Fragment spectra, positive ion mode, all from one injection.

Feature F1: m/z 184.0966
1) 55.0544 <31> [C4H7+]
2) 67.0542 <25> [C5H7+]
3) 72.0807 <30> [C4H10N+]
4) 81.0697 <56> [C6H9+]
5) 83.0489 <36> [C5H7O+]
6) 93.0697 <43> [C7H9+]
7) 95.0853 <26> [C7H11+]
8) 97.0646 <50> [C6H9O+]
9) 100.0755 <22> [C5H10NO+]
10) 111.0439 <52> [C6H7O2+]
11) 111.0801 <26> [C7H11O+]
12) 121.0645 <44> [C8H9O+]
13) 121.1009 <53>
14) 123.0438 <73> [C7H7O2+]
15) 123.0800 <23> [C8H11O+]
16) 124.0754 <30> [C7H10NO+]
17) 125.0594 <312> [C7H9O2+]
18) 139.0751 <421> [C8H11O2+]
19) 141.0542 <77> [C7H9O3+]
20) 142.0490 <30> [C6H8NO3+]
21) 142.0859 <44> [C7H12NO2+]
22) 153.0617 <22>
23) 157.0856 <59> [C8H13O3+]
24) 165.0907 <60>
25) 166.0853 <101> [C9H12NO2+]
26) 167.0699 <241> [C9H11O3+]
27) 167.1062 <31>
28) 184.0960 <1000> [C9H14NO3+ (precursor)]
Ion C9H14NO3+, likely [M+H]+ of C9H13NO3; structure open. Confidence 0.93. It comes off at 293 s.
Possible structures for C9H13NO3 [M+H]+ (probability): 20% 3-Aipta, CC(=O)C1=C(O)C(C(C)C)NC1=O; 80% none of these

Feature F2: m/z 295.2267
1) 67.0542 <342> [C5H7+]
2) 69.0698 <280> [C5H9+]
3) 79.0541 <237> [C6H7+]
4) 81.0697 <646> [C6H9+]
5) 83.0853 <455> [C6H11+]
6) 93.0697 <421> [C7H9+]
7) 95.0853 <486> [C7H11+]
8) 97.1009 <206> [C7H13+]
9) 99.0802 <256> [C6H11O+]
10) 105.0696 <184> [C8H9+]
11) 107.0853 <344> [C8H11+]
12) 109.0646 <612> [C7H9O+]
13) 109.1009 <228> [C8H13+]
14) 119.0853 <220> [C9H11+]
15) 121.1009 <404>
16) 133.1009 <253> [C10H13+]
17) 135.1165 <309> [C10H15+]
18) 137.0594 <643> [C8H9O2+]
19) 147.1165 <210> [C11H15+]
20) 149.1322 <244> [C11H17+]
21) 151.1114 <411> [C10H15O+]
22) 152.1147 <387>
23) 165.0907 <194> [C10H13O2+]
24) 167.1427 <560> [C11H19O+]
25) 191.1062 <771>
26) 276.2034 <449>
27) 277.2155 <1000> [C18H29O2+]
28) 295.2266 <357> [C18H31O3+ (precursor)]
Ion formula C18H31O3+; adduct and structure open. Confidence 0.99. It comes off at 294 s.

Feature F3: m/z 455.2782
1) 69.0698 <276> [C5H9+]
2) 81.0697 <494> [C6H9+]
3) 93.0697 <248> [C7H9+]
4) 95.0853 <506> [C7H11+]
5) 99.0803 <330> [C6H11O+]
6) 107.0853 <711> [C8H11+]
7) 109.1010 <469> [C8H13+]
8) 111.0802 <452> [C7H11O+]
9) 121.1010 <574>
10) 123.1166 <332> [C9H15+]
11) 125.0958 <502> [C8H13O+]
12) 133.1008 <565> [C10H13+]
13) 135.1166 <340> [C10H15+]
14) 153.0907 <614> [C9H13O2+]
15) 161.1321 <245> [C12H17+]
16) 171.0801 <293> [C12H11O+]
17) 173.0957 <344> [C12H13O+]
18) 193.0856 <1000> [C11H13O3+]
19) 211.1115 <570> [C15H15O+]
20) 225.1270 <272> [C16H17O+]
21) 237.1269 <287> [C17H17O+]
22) 259.1312 <259>
23) 265.1581 <315> [C19H21O+]
24) 267.1735 <258> [C19H23O+]
25) 401.2479 <254> [C28H33O2+]
26) 419.2572 <378> [C28H35O3+]
27) 437.2690 <383> [C28H37O4+]
28) 455.2782 <938> [C28H39O5+ (precursor)]
Ion formula C28H39O5+; adduct and structure open. Likely class: Steroids and steroid derivatives. Confidence 1.00. It comes off at 298 s.

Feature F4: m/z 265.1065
1) 79.0540 <38>
2) 81.0697 <63> [C6H9+]
3) 83.0489 <233> [C5H7O+]
4) 93.0697 <46> [C7H9+]
5) 95.0853 <53> [C7H11+]
6) 99.0438 <65> [C5H7O2+]
7) 105.0697 <37>
8) 111.0438 <45> [C6H7O2+]
9) 121.0646 <40> [C8H9O+]
10) 121.1009 <47>
11) 131.0853 <67> [C10H11+]
12) 135.0438 <99> [C8H7O2+]
13) 139.0387 <874> [C7H7O3+]
14) 139.0747 <50> [C8H11O2+]
15) 159.0800 <67> [C11H11O+]
16) 163.1114 <51> [C11H15O+]
17) 168.0777 <435> [C9H12O3+•]
18) 177.0905 <55> [C11H13O2+]
19) 188.0827 <63>
20) 191.1063 <95> [C12H15O2+]
21) 203.1062 <1000> [C13H15O2+]
22) 204.1097 <71>
23) 219.1008 <84> [C13H15O3+]
24) 229.1582 <241>
25) 230.1616 <68>
26) 247.0959 <332> [C14H15O4+]
27) 247.1683 <53>
28) 265.1064 <832> [C14H17O5+ (precursor)]
Ion C14H17O5+, likely [M+H]+ of C14H16O5; structure open. Confidence 0.98. It comes off at 299 s.
Possible structures for C14H16O5 [M+H]+ (probability): 10% COc1cc(C(C)C2OC(=O)C=C2C)oc(=O)c1C; 5% Infectopyrone, COc1cc(C(C)=CC(C)=CC(=O)O)oc(=O)c1C; 85% none of these

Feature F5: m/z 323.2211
1) 67.0542 <121> [C5H7+]
2) 71.0491 <520> [C4H7O+]
3) 79.0541 <101> [C6H7+]
4) 81.0697 <258> [C6H9+]
5) 83.0854 <105> [C6H11+]
6) 93.0697 <212> [C7H9+]
7) 95.0490 <256> [C6H7O+]
8) 95.0854 <321> [C7H11+]
9) 107.0853 <185> [C8H11+]
10) 109.0646 <665> [C7H9O+]
11) 119.0853 <135> [C9H11+]
12) 121.1010 <228>
13) 131.0853 <93> [C10H11+]
14) 133.1010 <110> [C10H13+]
15) 135.1166 <389> [C10H15+]
16) 137.0595 <1000> [C8H9O2+]
17) 145.1009 <101> [C11H13+]
18) 147.0801 <234> [C10H11O+]
19) 153.1270 <103> [C10H17O+]
20) 165.0907 <136> [C10H13O2+]
21) 205.1219 <94> [C13H17O2+]
22) 237.1446 <101>
23) 255.1739 <99> [C18H23O+]
24) 273.1844 <299> [C18H25O2+]
25) 291.1949 <278> [C18H27O3+]
26) 305.1740 <91>
27) 307.1898 <185> [C18H27O4+]
28) 323.2215 <280> [C19H31O4+ (precursor)]
Ion formula C19H31O4+; adduct and structure open. Confidence 1.00. It comes off at 301 s.

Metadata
Sample origin: Alternaria
Acquired on: Q Exactive
Study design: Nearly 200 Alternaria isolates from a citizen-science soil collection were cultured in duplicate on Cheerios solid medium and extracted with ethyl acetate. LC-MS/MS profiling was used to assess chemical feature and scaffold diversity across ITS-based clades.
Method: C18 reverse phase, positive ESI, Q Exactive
Extract: ethyl acetate
Time: 3 weeks
Material: fungal culture extract
Data set: Chemical and Genetic Fungal Diversity
